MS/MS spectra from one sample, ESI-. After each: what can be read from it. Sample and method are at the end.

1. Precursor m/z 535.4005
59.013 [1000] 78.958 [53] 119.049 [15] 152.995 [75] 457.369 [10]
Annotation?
Unknown. CE 27.5.

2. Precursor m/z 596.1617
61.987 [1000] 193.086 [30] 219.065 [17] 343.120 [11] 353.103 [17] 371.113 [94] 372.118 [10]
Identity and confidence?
Unassigned. CE 27.5.

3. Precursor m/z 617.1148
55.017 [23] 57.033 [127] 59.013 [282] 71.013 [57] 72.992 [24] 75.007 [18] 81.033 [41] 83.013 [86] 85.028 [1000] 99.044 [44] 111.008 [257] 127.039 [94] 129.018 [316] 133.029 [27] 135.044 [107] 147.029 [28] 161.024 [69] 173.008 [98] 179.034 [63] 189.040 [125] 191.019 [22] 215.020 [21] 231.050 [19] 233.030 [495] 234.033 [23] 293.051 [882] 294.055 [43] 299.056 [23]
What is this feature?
Unknown. CE 27.5.

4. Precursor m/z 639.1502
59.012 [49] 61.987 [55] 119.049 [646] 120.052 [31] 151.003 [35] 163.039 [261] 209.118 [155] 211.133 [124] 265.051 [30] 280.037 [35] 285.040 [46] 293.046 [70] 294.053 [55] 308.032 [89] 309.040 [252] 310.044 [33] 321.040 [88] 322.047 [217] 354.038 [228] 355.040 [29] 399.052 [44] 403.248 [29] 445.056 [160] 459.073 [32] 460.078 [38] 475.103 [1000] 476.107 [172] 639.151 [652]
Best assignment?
C35H27O12-; most likely C35H28O12 as [M-H]-. No structure assigned. Confidence 0.99. CE 27.5.
Fragment ions: m/z 285.040 C15H9O6-; m/z 293.046 C17H9O5-; m/z 309.040 C17H9O6-; m/z 354.038 C18H10O8-•; m/z 445.056 C24H13O9-; m/z 475.103 C26H19O9-; m/z 639.151 precursor

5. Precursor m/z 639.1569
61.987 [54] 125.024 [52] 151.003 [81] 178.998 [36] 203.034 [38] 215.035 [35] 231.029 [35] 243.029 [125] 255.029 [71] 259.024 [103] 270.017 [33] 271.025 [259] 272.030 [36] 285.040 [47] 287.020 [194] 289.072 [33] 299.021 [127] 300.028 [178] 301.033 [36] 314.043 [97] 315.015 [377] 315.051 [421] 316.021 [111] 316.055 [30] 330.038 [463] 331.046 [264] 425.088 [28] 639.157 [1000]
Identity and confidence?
The ion is C28H31O17-. Class: Flavonoids. Confidence 1.00. CE 27.5.
Fragment ions: m/z 125.024 C6H5O3-; m/z 203.034 C11H7O4-; m/z 215.035 C12H7O4-; m/z 231.029 C12H7O5-; m/z 243.029 C13H7O5-; m/z 259.024 C13H7O6-; m/z 289.072 C15H13O6-; m/z 300.028 C15H8O7-•; m/z 314.043 C16H10O7-•; m/z 315.051 C16H11O7-; m/z 330.038 C16H10O8-•; m/z 331.046 C16H11O8-; m/z 425.088 C22H17O9-; m/z 639.157 precursor

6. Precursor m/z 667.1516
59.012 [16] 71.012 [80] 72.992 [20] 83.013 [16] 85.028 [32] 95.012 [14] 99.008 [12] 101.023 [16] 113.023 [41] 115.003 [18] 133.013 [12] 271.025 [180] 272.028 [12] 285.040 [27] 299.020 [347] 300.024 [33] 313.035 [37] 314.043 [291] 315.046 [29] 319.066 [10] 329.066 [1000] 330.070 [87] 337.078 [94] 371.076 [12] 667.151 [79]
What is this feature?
C29H31O18-; most likely C29H32O18 as [M-H]-. No structure assigned. Confidence 1.00. CE 27.5.
Fragment ions: m/z 314.043 C16H10O7-•; m/z 329.066 C17H13O7-; m/z 337.078 C12H17O11-; m/z 667.151 precursor

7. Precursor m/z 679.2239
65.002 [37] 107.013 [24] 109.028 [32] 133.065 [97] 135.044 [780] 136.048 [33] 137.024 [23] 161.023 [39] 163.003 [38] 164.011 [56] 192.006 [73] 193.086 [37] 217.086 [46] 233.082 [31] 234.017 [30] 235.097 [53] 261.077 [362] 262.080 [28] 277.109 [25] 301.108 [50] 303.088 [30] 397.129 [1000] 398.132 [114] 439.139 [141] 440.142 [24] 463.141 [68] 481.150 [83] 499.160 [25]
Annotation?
C32H39O16-; most likely C32H40O16 as [M-H]-. No structure assigned. Confidence 0.98. CE 27.5.
Fragment ions: m/z 217.086 C13H13O3-; m/z 235.097 C13H15O4-; m/z 261.077 C14H13O5-; m/z 301.108 C17H17O5-; m/z 397.129 C22H21O7-; m/z 439.139 C24H23O8-; m/z 481.150 C26H25O9-

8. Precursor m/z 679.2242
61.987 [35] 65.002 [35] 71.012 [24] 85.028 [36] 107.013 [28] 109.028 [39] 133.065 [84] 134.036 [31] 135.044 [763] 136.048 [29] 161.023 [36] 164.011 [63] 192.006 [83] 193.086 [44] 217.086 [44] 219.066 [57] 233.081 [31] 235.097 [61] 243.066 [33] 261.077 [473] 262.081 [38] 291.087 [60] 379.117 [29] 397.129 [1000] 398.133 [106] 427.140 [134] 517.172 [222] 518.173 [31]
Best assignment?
C32H39O16-; most likely C32H40O16 as [M-H]-. No structure assigned. Confidence 1.00. CE 27.5.
Fragment ions: m/z 133.065 C9H9O-; m/z 219.066 C12H11O4-; m/z 235.097 C13H15O4-; m/z 261.077 C14H13O5-; m/z 291.087 C15H15O6-; m/z 397.129 C22H21O7-; m/z 427.140 C23H23O8-; m/z 517.172 C26H29O11-

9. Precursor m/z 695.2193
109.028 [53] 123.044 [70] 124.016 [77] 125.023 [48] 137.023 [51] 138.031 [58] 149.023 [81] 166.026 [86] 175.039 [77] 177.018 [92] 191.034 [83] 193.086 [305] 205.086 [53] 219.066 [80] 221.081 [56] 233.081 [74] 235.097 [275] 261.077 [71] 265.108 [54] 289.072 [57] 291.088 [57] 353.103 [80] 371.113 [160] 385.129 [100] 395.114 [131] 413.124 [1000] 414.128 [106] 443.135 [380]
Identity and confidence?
C32H39O17-; most likely C32H40O17 as [M-H]-. No structure assigned. Confidence 0.98. CE 27.5.
Fragment ions: m/z 177.018 C9H5O4-; m/z 191.034 C10H7O4-; m/z 193.086 C11H13O3-; m/z 205.086 C12H13O3-; m/z 219.066 C12H11O4-; m/z 233.081 C13H13O4-; m/z 235.097 C13H15O4-; m/z 261.077 C14H13O5-; m/z 265.108 C14H17O5-; m/z 289.072 C15H13O6-; m/z 291.088 C15H15O6-; m/z 353.103 C20H17O6-; m/z 371.113 C20H19O7-; m/z 385.129 C21H21O7-; m/z 395.114 C22H19O7-; m/z 413.124 C22H21O8-; m/z 443.135 C23H23O9-

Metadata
Species named by the depositors: Cyperus rotundus
MS platform: Q Exactive
Study: Reference metabolome of Cyperus rotundus, several tissues, redundant spectra removed
